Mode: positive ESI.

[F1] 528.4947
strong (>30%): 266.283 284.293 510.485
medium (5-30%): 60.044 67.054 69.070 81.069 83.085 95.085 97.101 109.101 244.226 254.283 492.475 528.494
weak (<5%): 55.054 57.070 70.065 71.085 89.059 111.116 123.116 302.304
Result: Ion formula C32H66NO4+; adduct and structure open. RT = 766 s

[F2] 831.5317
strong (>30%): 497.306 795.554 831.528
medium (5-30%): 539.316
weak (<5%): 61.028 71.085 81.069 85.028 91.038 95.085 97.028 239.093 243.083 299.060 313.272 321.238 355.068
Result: Not annotated. RT = 770 s

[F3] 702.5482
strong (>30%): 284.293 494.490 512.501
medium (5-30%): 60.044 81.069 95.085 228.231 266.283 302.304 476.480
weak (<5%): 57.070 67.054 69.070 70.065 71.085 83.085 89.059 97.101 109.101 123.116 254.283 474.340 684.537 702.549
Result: Likely formula C39H75NO9 ([M+H]+, ion C39H76NO9+). Likely class: Sphingolipids. RT = 772 s

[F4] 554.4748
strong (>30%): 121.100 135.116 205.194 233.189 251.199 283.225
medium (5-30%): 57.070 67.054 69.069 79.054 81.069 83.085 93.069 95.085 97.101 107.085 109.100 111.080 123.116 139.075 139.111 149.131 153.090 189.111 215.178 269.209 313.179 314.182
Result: Fragments: 283.225 C17H31O3+, 251.199 C16H27O2+, 233.189 C16H25O+, 205.194 C15H25+, 135.116 C10H15+, 121.100 C9H13+. Likely formula C33H60O5 ([M+NH4]+, ion C33H64NO5+). RT = 775 s

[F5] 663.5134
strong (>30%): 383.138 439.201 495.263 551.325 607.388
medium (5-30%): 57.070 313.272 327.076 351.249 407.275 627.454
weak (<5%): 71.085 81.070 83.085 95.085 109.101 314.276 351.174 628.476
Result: Not annotated. RT = 786 s

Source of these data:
Source given for the study: environmental samples
Preparation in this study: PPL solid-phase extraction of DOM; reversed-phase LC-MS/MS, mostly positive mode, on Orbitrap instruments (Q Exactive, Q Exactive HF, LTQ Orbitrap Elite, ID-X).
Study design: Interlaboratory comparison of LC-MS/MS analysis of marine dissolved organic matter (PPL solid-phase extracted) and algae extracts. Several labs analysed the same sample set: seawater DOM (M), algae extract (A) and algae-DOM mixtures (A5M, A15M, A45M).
This injection: method: laboratory 30; material: algae extract; extract: PPL solid-phase extraction
Study: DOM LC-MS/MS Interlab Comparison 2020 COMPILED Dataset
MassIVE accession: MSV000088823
